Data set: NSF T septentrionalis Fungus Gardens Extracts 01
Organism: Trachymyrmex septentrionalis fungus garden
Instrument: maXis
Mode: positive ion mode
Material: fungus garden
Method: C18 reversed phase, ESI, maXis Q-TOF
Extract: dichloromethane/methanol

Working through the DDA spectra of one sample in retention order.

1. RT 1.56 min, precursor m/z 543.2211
major: 283.1050 [C14H16N2NaO3+], 284.1081, 335.0897 | minor: 214.1132, 241.0002, 241.0555, 243.1416 [C8H20N4NaO3+], 261.1198, 281.1003, 285.1178, 289.0540 [C10H10N4NaO5+], 299.0793 [C17H12N2NaO2+], 301.1172 [C16H17N2O4+], 305.0160, 308.0758, 317.0875 [C14H13N4O5+], 319.0245, 336.0948, 351.1327, 363.0204, 363.0844, 364.0857, 388.0442, 392.9958, 411.0445, 423.7171, 514.1746
Best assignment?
The ion is C28H32N4NaO6+. Likely class: Carboxylic acids and derivatives.

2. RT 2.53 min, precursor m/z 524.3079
major: 217.1190 [C9H17N2O4+], 314.1707 [C14H24N3O5+], 315.1722 | minor: 183.1493 [C10H19N2O+], 199.1017, 211.1437 [C11H19N2O2+], 212.1517, 229.1325 [C14H17N2O+], 244.1284 [C10H18N3O4+], 246.1109, 247.1425, 273.1317, 296.1648, 301.0727, 323.1958 [C17H27N2O4+], 449.1414, 509.8886
Annotation?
Ion C25H42N5O7+, likely [M+H]+ of C25H41N5O7; structure open. Likely class: Polypeptides.
Chance of each structure for C25H41N5O7 [M+H]+: CCC(C)C(NC(=O)C1CCCN1)C(=O)N1CCCC1C(=O)N1CCCC1C(=O)NC(C(=O)O)C(C)O (in silico), p=16%; CC(C)CC(NC(=O)C1CCCN1)C(=O)N1CCCC1C(=O)N1CCCC1C(=O)NC(C(=O)O)C(C)O (in silico), p=8%; something else, p=76%

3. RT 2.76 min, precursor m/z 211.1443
major: 183.1496 [C10H19N2O+], 184.1533, 211.1441 [C11H19N2O2+ (precursor)] | minor: 167.0591, 180.0885, 183.2228, 194.1212, 195.1260 [C11H17NO2+•], 209.1314
Identity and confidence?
Ion C11H19N2O2+, likely [M+H]+ of C11H18N2O2; structure open.
Chance of each structure for C11H18N2O2 [M+H]+: Cyclo(proline-leucine), CC(C)CC1NC(=O)C2CCCN2C1=O, p=19%; something else, p=81%

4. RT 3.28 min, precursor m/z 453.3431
major: 209.1651 [C12H21N2O+], 210.1496 [C12H20NO2+], 226.1913 [C12H24N3O+], 326.2807 [C18H36N3O2+], 336.2283 [C18H30N3O3+], 435.3321 [C24H43N4O3+], 453.3431 [C24H45N4O4+ (precursor)] | minor: 182.1535 [C11H20NO+], 211.1523, 227.1774, 228.1597 [C12H22NO3+], 289.1022, 308.2753, 309.2547 [C18H33N2O2+], 327.2771, 335.2452, 337.2348, 343.3045, 417.3182, 436.3377, 437.3393
What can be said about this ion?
The ion is C24H45N4O4+. Likely class: Lactams.

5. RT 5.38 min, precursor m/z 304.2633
major: 221.1763 [C14H23NO+•], 222.1858 [C14H24NO+], 223.1918 | minor: 166.1105, 207.1603, 208.9756, 213.0938, 233.0163, 241.1976, 241.2400, 248.2119, 269.2260 [C20H29+], 287.1659, 304.2650 [C20H34NO+ (precursor)]
What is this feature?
Ion C20H34NO+, likely [M+H]+ of C20H33NO; structure open.
Chance of each structure for C20H33NO [M+H]+: 2,4-ditert-butyl-6-(cyclohexylamino)phenol, CC(C)(C)c1cc(NC2CCCCC2)c(O)c(C(C)(C)C)c1, p=22%; CC(C)(C)c1cc(NC2CCCCC2)cc(C(C)(C)C)c1O (in silico), p=9%; something else, p=69%

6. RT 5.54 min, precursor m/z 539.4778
major: 224.2371 [C15H30N+], 270.2421 [C16H32NO2+] | minor: 225.2400, 271.2462
Best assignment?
The ion is C32H63N2O4+.
Chance of each structure for C16H31NO2 [2M+H]+: 2-aminohexadec-9-enoic acid, CCCCCCC=CCCCCCCC(N)C(=O)O, p=19%; 6-decylpiperidine-2-carboxylic acid, CCCCCCCCCCC1CCCC(C(=O)O)N1, p=10%; 1-aminocyclopentadecane-1-carboxylic acid, NC1(C(=O)O)CCCCCCCCCCCCCC1, p=6%; CCCCCCCCCCCC1CCC(C(=O)O)N1 (in silico), p=3%; something else, p=62%

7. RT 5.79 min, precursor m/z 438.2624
major: 266.2474 [C17H32NO+], 297.2401, 298.2444, 303.1241 | minor: 174.0430, 184.0996, 193.0335, 193.1019 [C15H13+], 201.0876 [C6H18O5P+], 217.0823 [C6H18O6P+], 223.1759, 223.2026, 229.0954, 273.0625, 293.1163, 300.2043, 309.0398, 315.2801, 324.1756, 325.2117, 329.0481, 331.0905, 344.0528, 346.0236, 376.1540, 381.1533, 383.0859, 394.2023
What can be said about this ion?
Fragments are those of a lysophosphatidylethanolamine. Mass fits LPE 15:1, C20H40NO7P, as [M+H]+.

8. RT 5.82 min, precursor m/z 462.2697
major: 173.0815 [C8H13O4+], 211.1336 [C12H19O3+], 217.1071 [C10H17O5+], 255.1586 [C14H23O4+], 345.1533 [C16H25O8+], 401.2153 [C20H33O8+], 445.2435 [C22H37O9+], 446.2458 | minor: 199.0955 [C10H15O4+], 218.1085, 256.1607, 273.1698 [C14H25O5+], 346.1636 [C19H24NO5+], 347.1561, 447.2447
What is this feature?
Ion C22H40NO9+, likely [M+NH4]+ of C22H36O9; structure open. Likely class: Carboxylic acids and derivatives.
